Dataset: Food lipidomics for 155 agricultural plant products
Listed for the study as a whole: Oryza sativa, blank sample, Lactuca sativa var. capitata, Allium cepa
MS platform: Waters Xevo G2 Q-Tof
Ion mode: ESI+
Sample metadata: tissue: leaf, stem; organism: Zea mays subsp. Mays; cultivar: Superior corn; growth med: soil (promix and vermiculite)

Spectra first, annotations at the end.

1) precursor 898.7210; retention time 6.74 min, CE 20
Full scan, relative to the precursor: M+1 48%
184.0737 : 999 C5H15NO4P+; 185.0803 : 44 C9H13O4+; 701.6644 : 29; 898.7216 : 346 precursor
2) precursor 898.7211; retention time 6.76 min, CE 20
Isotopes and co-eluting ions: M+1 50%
184.0743 : 999 C5H15NO4P+; 185.0347 : 40; 185.0762 : 53; 898.7267 : 372 precursor
3) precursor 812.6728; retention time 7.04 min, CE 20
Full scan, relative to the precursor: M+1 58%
105.0787 : 47; 107.0926 : 44; 109.1054 : 33; 121.1022 : 48; 122.1055 : 38; 135.1186 : 71; 147.1173 : 36; 159.1194 : 51; 173.1346 : 47; 183.1717 : 34; 243.2054 : 55; 261.2229 : 218 C18H29O+; 317.2525 : 53; 335.2620 : 39; 447.2054 : 41; 517.3707 : 89; 517.4270 : 999 C33H57O4+; 518.4171 : 171; 518.4435 : 121 C29H60NO6+; 519.4220 : 73; 519.4554 : 50 C37H59O+; 595.4680 : 488; 596.4764 : 199 C39H64O4+•; 597.4785 : 53; 601.0482 : 52; 795.6262 : 122; 795.6547 : 127 C51H87O6+ loss of NH3; 796.6745 : 90
4) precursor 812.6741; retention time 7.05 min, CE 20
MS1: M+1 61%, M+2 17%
107.0867 : 42; 109.1021 : 85 C8H13+; 119.0846 : 33; 121.1036 : 56; 135.1170 : 68 C10H15+; 145.0997 : 34; 147.1116 : 38; 147.1187 : 34; 149.1379 : 32; 183.1758 : 32; 187.1447 : 31; 257.2137 : 60; 259.2095 : 40; 261.2191 : 189; 262.2248 : 39; 517.4222 : 999 C33H57O4+; 518.4283 : 317; 519.4201 : 71; 519.4446 : 52; 520.4360 : 59 C32H58NO4+; 595.4684 : 520; 596.4349 : 31; 596.4719 : 170; 596.4897 : 98 C35H66NO6+; 597.4829 : 45; 795.6248 : 30; 795.6545 : 81 C51H87O6+ loss of NH3; 812.6794 : 112 precursor
5) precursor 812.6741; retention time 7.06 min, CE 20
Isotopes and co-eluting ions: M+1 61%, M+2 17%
109.0964 : 73; 121.1021 : 80 C9H13+; 133.0993 : 39; 135.1163 : 50 C10H15+; 145.1007 : 41 C11H13+; 161.1332 : 39; 163.1479 : 41 C12H19+; 183.1761 : 77; 187.1458 : 37; 213.1385 : 44; 243.1866 : 41; 243.2147 : 37; 259.2053 : 46 C18H27O+; 261.2172 : 211; 262.2242 : 36; 335.2609 : 43; 339.2573 : 35; 517.4258 : 999 C33H57O4+; 518.4102 : 186; 518.4339 : 247 C33H58O4+•; 519.4363 : 103; 595.4787 : 508 C35H65NO6+•; 596.4765 : 234 C39H64O4+•; 597.4668 : 51; 795.6162 : 99; 795.6459 : 70 C51H87O6+ loss of NH3; 796.6638 : 53; 812.6848 : 161 precursor
6) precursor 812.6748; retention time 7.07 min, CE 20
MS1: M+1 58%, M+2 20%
107.0852 : 39; 109.1007 : 97 C8H13+; 119.0849 : 28; 121.0998 : 40; 121.1066 : 32; 135.1162 : 34; 145.0982 : 33; 149.1337 : 29; 161.1344 : 29; 187.1474 : 32; 238.1852 : 53; 261.2174 : 186; 291.2162 : 36; 317.2386 : 51; 318.2473 : 34; 333.2385 : 27; 336.2451 : 45; 517.4221 : 999 C33H57O4+; 518.4265 : 272; 519.4224 : 51; 519.4484 : 37; 595.4706 : 428 C39H63O4+; 596.4707 : 145 C38H62NO4+; 596.5030 : 42 C39H66NO3+; 597.4869 : 36; 795.6485 : 82 C51H87O6+ loss of NH3; 796.6562 : 53; 812.6696 : 105 precursor
7) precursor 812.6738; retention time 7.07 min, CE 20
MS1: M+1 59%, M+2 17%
107.0926 : 29; 109.1003 : 41 C8H13+; 119.0886 : 30; 121.1011 : 59 C9H13+; 133.1043 : 48; 135.1160 : 54 C10H15+; 145.1031 : 32; 149.1340 : 28; 159.1170 : 34; 161.1348 : 28; 183.1741 : 81 C12H23O+; 243.2121 : 51 C18H27+; 257.2094 : 39; 259.2096 : 28; 261.2183 : 155; 262.2238 : 63; 317.2423 : 52; 517.4255 : 999 C33H57O4+; 518.4279 : 374; 519.4329 : 88; 595.4715 : 413 C39H63O4+; 596.4586 : 123; 596.4890 : 114 C35H66NO6+; 597.4753 : 46; 795.6374 : 56; 795.6722 : 56; 796.6376 : 48; 812.6726 : 166 precursor
8) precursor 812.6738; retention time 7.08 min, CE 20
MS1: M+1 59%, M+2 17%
109.1020 : 76 C8H13+; 121.1034 : 84; 123.1172 : 43 C9H15+; 125.0900 : 39; 135.1158 : 41; 147.1168 : 45 C11H15+; 149.1326 : 37; 173.1385 : 46; 183.1751 : 45 C12H23O+; 243.2128 : 46; 257.2120 : 58 C15H29O3+; 259.2331 : 33; 261.2236 : 137; 293.2417 : 41; 317.2457 : 43 C21H33O2+; 335.2532 : 36; 517.4233 : 999 C33H57O4+; 518.4277 : 390; 519.4135 : 45; 519.4361 : 57; 520.4152 : 36; 595.4729 : 540 C39H63O4+; 596.4601 : 129; 596.4874 : 129 C35H66NO6+; 795.6391 : 81; 796.6295 : 32; 796.6636 : 43; 812.6712 : 203 precursor
9) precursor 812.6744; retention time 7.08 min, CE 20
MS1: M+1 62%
107.0896 : 35; 109.1018 : 102 C8H13+; 119.0859 : 35; 121.1029 : 115; 123.1171 : 34; 135.1163 : 83 C10H15+; 145.1062 : 25; 149.1360 : 33; 161.1336 : 43; 183.1781 : 77; 243.2085 : 58; 257.2106 : 46 C15H29O3+; 259.2092 : 43; 261.2216 : 204 C18H29O+; 317.2405 : 69; 317.2628 : 48; 517.4244 : 999 C33H57O4+; 518.4257 : 341; 519.4319 : 174; 521.4525 : 23; 570.0427 : 54; 595.4692 : 556 C39H63O4+; 596.4724 : 242; 777.6498 : 25; 783.3020 : 23; 795.6467 : 113 C51H87O6+ loss of NH3; 796.6448 : 52 C50H86NO6+ loss of CH4; 812.6692 : 230 precursor
10) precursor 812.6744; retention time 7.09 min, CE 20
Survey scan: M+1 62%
107.0882 : 45; 109.1031 : 86; 121.1046 : 85; 122.1059 : 33; 135.1174 : 64 C10H15+; 149.1385 : 31; 161.1337 : 35; 183.1742 : 107 C12H23O+; 187.1555 : 41; 200.1849 : 38; 257.2095 : 41; 259.2059 : 32; 261.2207 : 209 C18H29O+; 262.2224 : 34; 315.2377 : 59; 317.2513 : 62; 335.2463 : 146 C20H33NO3+•; 516.4061 : 35; 517.4243 : 999 C33H57O4+; 518.4302 : 305; 519.4368 : 61; 595.4702 : 639 C39H63O4+; 596.4756 : 266; 597.4870 : 31; 795.6290 : 122; 796.6337 : 47; 796.6719 : 46; 812.6813 : 258 precursor
11) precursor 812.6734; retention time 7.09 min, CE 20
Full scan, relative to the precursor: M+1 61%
107.0863 : 62 C8H11+; 109.1023 : 85; 119.0881 : 42; 121.1031 : 60; 123.1165 : 52 C9H15+; 131.0867 : 37; 133.1006 : 39; 135.1156 : 79; 147.1180 : 38; 159.1206 : 31; 163.1518 : 56; 175.1531 : 41; 183.1631 : 58; 183.1757 : 48; 197.0797 : 34; 257.2163 : 53; 261.2218 : 163 C18H29O+; 262.2288 : 38; 317.2479 : 50 C21H33O2+; 517.3626 : 47; 517.4230 : 999 C33H57O4+; 518.4280 : 341; 519.4341 : 149; 595.4719 : 573 C39H63O4+; 596.4763 : 210; 795.6393 : 183; 796.6441 : 75; 812.6642 : 276
12) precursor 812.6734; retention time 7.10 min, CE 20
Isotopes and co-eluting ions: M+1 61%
107.0849 : 29; 109.1029 : 29; 109.1133 : 27; 119.0878 : 29; 121.0985 : 27; 121.1033 : 62; 123.1168 : 61 C9H15+; 133.1030 : 48; 135.1190 : 33; 147.1187 : 46; 157.0978 : 30; 183.1776 : 51; 243.1991 : 60; 261.2197 : 164 C18H29O+; 317.2430 : 47; 317.2561 : 40; 335.2589 : 29; 413.2784 : 37; 423.3538 : 34; 517.4234 : 999 C33H57O4+; 518.4250 : 298; 519.4388 : 87 C33H59O4+; 595.4743 : 350 C39H63O4+; 596.4620 : 98; 596.4878 : 135 C35H66NO6+; 597.4589 : 30; 795.6494 : 94 C51H87O6+ loss of NH3; 796.6429 : 30
13) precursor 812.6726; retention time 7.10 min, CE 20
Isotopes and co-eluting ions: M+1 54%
121.1028 : 84; 133.1003 : 33; 135.1168 : 44 C10H15+; 149.1308 : 32; 175.1478 : 31; 183.1734 : 67 C12H23O+; 197.0828 : 36; 243.2090 : 46; 257.2166 : 21; 259.2089 : 29; 261.2195 : 153; 517.4229 : 999 C33H57O4+; 518.4303 : 300 C33H58O4+•; 519.4320 : 76; 593.4441 : 25; 595.4741 : 398 C39H63O4+; 596.4735 : 244; 596.5142 : 29; 597.4816 : 42; 795.6319 : 31; 795.6628 : 45; 796.6525 : 42; 812.6733 : 123 precursor
14) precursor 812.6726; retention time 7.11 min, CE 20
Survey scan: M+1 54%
109.1029 : 55; 119.0841 : 32; 121.1001 : 59; 135.1171 : 30; 145.1029 : 41; 149.1336 : 74; 161.1318 : 26; 183.1721 : 102; 187.1483 : 44 C14H19+; 223.1539 : 51 C10H23O5+; 243.2198 : 41; 257.2121 : 45 C15H29O3+; 261.2012 : 27; 261.2208 : 82 C18H29O+; 261.2402 : 41; 262.2107 : 46; 262.2319 : 29; 317.2462 : 46 C21H33O2+; 517.4266 : 999 C33H57O4+; 518.4250 : 201; 518.4540 : 64; 519.4357 : 108; 521.5445 : 54; 595.4708 : 469 C39H63O4+; 596.4775 : 226 C39H64O4+•; 795.6564 : 102; 796.6257 : 66; 812.6772 : 254 precursor
15) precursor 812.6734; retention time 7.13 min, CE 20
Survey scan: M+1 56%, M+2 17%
107.0865 : 70 C8H11+; 109.1015 : 87 C8H13+; 121.1016 : 184 C9H13+; 122.1083 : 101; 123.1101 : 181; 133.1003 : 115 C10H13+; 135.1141 : 198; 149.1305 : 66; 151.1061 : 96; 173.1291 : 63; 173.1396 : 67; 183.1768 : 64; 188.1515 : 62; 198.0760 : 155 C9H12NO4+; 227.1784 : 67 C17H23+; 261.2177 : 157; 261.2303 : 81; 317.2414 : 88; 466.3983 : 118; 517.4249 : 999 C33H57O4+; 518.4270 : 618; 519.4218 : 64; 519.4478 : 82; 521.4288 : 70; 595.4731 : 905 C39H63O4+; 596.4563 : 210; 795.6417 : 239; 812.6772 : 263 precursor
16) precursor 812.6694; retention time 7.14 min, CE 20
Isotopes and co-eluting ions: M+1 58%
107.0780 : 78; 109.1049 : 87; 119.0847 : 63 C9H11+; 123.1152 : 91; 135.1120 : 222; 135.1202 : 80; 147.1223 : 59; 149.1357 : 60; 197.0748 : 74; 197.0832 : 171 C13H11NO+•; 203.1796 : 56 C15H23+; 237.1051 : 114; 257.2103 : 73 C15H29O3+; 261.2261 : 74; 285.1251 : 225; 317.2393 : 91; 327.2220 : 54; 517.4297 : 999; 518.4280 : 272; 521.4423 : 63; 595.4409 : 107; 595.4704 : 157 C39H63O4+; 595.4899 : 90 C36H67O6+; 596.4603 : 94; 795.6241 : 78; 795.6552 : 46; 796.6489 : 54 C50H86NO6+ loss of CH4; 812.6710 : 117 precursor
17) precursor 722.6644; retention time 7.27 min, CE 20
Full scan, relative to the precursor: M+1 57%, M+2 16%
109.1057 : 53; 121.1037 : 55; 123.1190 : 74; 147.1222 : 56; 149.1346 : 31; 161.1387 : 136; 257.1966 : 35; 280.3012 : 35; 337.2757 : 765; 337.2986 : 73; 338.2821 : 133; 425.3973 : 999 C27H53O3+; 426.3965 : 216 C26H52NO3+; 427.3966 : 64; 484.9779 : 37; 609.3705 : 54; 687.4642 : 70; 687.5925 : 77; 687.6298 : 450 C45H83O4+ loss of H2O + NH3; 687.6663 : 87; 688.6180 : 276; 688.6505 : 117; 689.6536 : 90; 690.1898 : 41; 705.6635 : 41; 706.6989 : 35; 706.7344 : 83; 707.7090 : 70
18) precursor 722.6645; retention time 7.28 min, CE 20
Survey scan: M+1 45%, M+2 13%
109.1011 : 59 C8H13+; 125.1324 : 25; 135.1165 : 60 C10H15+; 148.1259 : 27; 212.9265 : 65; 245.2140 : 44; 261.2243 : 49; 292.2973 : 46; 300.3445 : 49; 337.2195 : 25; 337.2747 : 418 C21H37O3+; 337.2879 : 138 C25H37+; 338.2507 : 110; 338.2671 : 83 C20H36NO3+; 338.2885 : 39; 338.9561 : 38; 397.4799 : 30; 425.3954 : 999; 426.3962 : 151; 426.4298 : 53 C27H56NO2+; 427.4152 : 32; 440.2198 : 28; 589.4636 : 35; 687.5827 : 84; 687.6304 : 857 C45H83O4+ loss of H2O + NH3; 688.6194 : 175; 688.6563 : 86; 706.5770 : 28
19) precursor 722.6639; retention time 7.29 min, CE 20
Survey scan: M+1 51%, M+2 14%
109.1001 : 226; 127.1586 : 53; 137.1294 : 76; 138.1341 : 87; 147.1159 : 72 C11H15+; 164.1548 : 36; 175.1478 : 36; 176.1550 : 36; 183.9208 : 81; 264.2585 : 37; 264.2793 : 103; 292.3026 : 89; 314.0866 : 58; 337.2727 : 763 C21H37O3+; 338.2613 : 80; 338.2795 : 101; 353.3184 : 129 C26H41+; 425.3999 : 999 C27H53O3+; 426.3852 : 155; 426.4024 : 115; 426.4300 : 45 C27H56NO2+; 454.3727 : 47; 626.5280 : 39; 686.7047 : 76; 687.6085 : 172; 687.6334 : 556; 688.6357 : 299 C45H84O4+•; 706.7036 : 58
20) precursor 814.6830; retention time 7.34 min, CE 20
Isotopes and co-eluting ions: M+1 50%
107.0884 : 102; 109.0976 : 78; 109.1039 : 152; 121.1007 : 157 C9H13+; 123.1165 : 119 C9H15+; 135.1174 : 98 C10H15+; 149.1316 : 129 C11H17+; 161.1323 : 77 C12H17+; 163.1481 : 82 C12H19+; 173.0831 : 65; 197.0753 : 222; 197.0840 : 716 C13H11NO+•; 198.0854 : 150; 231.1044 : 81; 257.2110 : 77 C15H29O3+; 261.2189 : 161; 261.2304 : 66; 517.4227 : 999 C33H57O4+; 518.4289 : 359; 519.4401 : 796 C33H59O4+; 520.4429 : 326; 597.4882 : 855 C39H65O4+; 598.4918 : 417; 730.0339 : 62; 797.6552 : 180; 798.6494 : 133; 812.6500 : 68; 814.6924 : 222 precursor
21) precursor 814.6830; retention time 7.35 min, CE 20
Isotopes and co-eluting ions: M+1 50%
109.1016 : 173 C8H13+; 121.0994 : 132; 123.1182 : 90; 135.1171 : 168 C10H15+; 147.1150 : 125; 149.1275 : 152; 160.1108 : 108; 161.1353 : 67; 163.1476 : 108 C12H19+; 175.1479 : 64 C13H19+; 183.1718 : 133; 197.0829 : 488 C13H11NO+•; 198.0864 : 105; 223.0757 : 68 C15H11O2+; 261.2241 : 195; 263.2397 : 64; 317.2444 : 82; 517.4267 : 919 C33H57O4+; 518.4263 : 364; 519.4388 : 984 C33H59O4+; 520.4416 : 324; 521.4412 : 76; 597.4860 : 999 C39H65O4+; 598.4945 : 457 C39H66O4+•; 599.4786 : 81; 797.6595 : 240; 798.6580 : 102 C50H88NO6+ loss of CH4; 814.6895 : 310 precursor
22) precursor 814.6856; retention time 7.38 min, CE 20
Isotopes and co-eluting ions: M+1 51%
107.0860 : 72 C8H11+; 109.1027 : 150; 121.1011 : 54 C9H13+; 123.1157 : 59; 133.1014 : 51 C10H13+; 135.1173 : 57 C10H15+; 147.1160 : 53 C11H15+; 149.1319 : 80 C11H17+; 175.1500 : 52; 183.1779 : 85; 186.1418 : 52; 197.0813 : 258 C10H13O4+; 197.0976 : 47; 198.0856 : 79; 257.2134 : 61; 261.2232 : 114; 263.2381 : 51 C18H31O+; 337.2675 : 45; 517.4254 : 924 C33H57O4+; 518.4222 : 295 C32H56NO4+; 519.4387 : 999 C33H59O4+; 520.4456 : 236 C33H60O4+•; 597.4870 : 931 C39H65O4+; 598.4922 : 305; 599.5093 : 56; 797.6606 : 179 C51H89O6+ loss of NH3; 798.6657 : 170; 814.6920 : 596 precursor

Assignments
1 (898.7210): PC 44:2, C52H100NO8P, [M+H]+; phosphatidylcholine by its class-specific fragments. Only the total of carbons and double bonds is known.
2 (898.7211): Level 3: PC 44:2 | C52H100NO8P | [M+H]+. Sum composition; the individual chains are not resolved.
3 (812.6728): Lipid: TG 48:6 (C51H86O6, [M+NH4]+).
4 (812.6741): Lipid: TG 48:6 (C51H86O6, [M+NH4]+). Only the total of carbons and double bonds is known.
5 (812.6741): Ion formula C51H90NO6+; adduct and structure open.
6 (812.6748): Level 3: TG 48:6 | C51H86O6 | [M+NH4]+. Sum composition; the individual chains are not resolved.
7 (812.6738): triacylglycerol; TG 48:6; C51H86O6; [M+NH4]+.
8 (812.6738): [M+NH4]+ of TG 48:6, C51H86O6 (rule-based lipid annotation).
9 (812.6744): Level 3: TG 48:6 | C51H86O6 | [M+NH4]+. Sum composition; the individual chains are not resolved.
10 (812.6744): Level 3: TG 48:6 | C51H86O6 | [M+NH4]+. Only the total of carbons and double bonds is known.
11 (812.6734): triacylglycerol; TG 48:6; C51H86O6; [M+NH4]+. Only the total of carbons and double bonds is known.
12 (812.6734): Level 3: TG 48:6 | C51H86O6 | [M+NH4]+.
13 (812.6726): [M+NH4]+ of TG 48:6, C51H86O6 (rule-based lipid annotation).
14 (812.6726): [M+NH4]+ of TG 48:6, C51H86O6 (rule-based lipid annotation).
15 (812.6734): Ion formula C51H90NO6+; adduct and structure open. Confidence 0.99.
16 (812.6694): triacylglycerol; TG 48:6; C51H86O6; [M+NH4]+. Only the total of carbons and double bonds is known.
17 (722.6644): Ion formula C45H88NO5+; adduct and structure open. Confidence 0.98.
18 (722.6645): Level 3: DG 18:2_24:0 | C45H84O5 | [M+NH4]+.
19 (722.6639): [M+NH4]+ of DG 18:2_24:0, C45H84O5 (rule-based lipid annotation). Chain lengths come from the fragments; sn-positions and double-bond positions are open.
20 (814.6830): Ion formula C51H92NO6+; adduct and structure open. Likely class: Glycerolipids.
21 (814.6830): Ion formula C51H92NO6+; adduct and structure open. Confidence 0.93.
22 (814.6856): Ion formula C51H92NO6+; adduct and structure open.
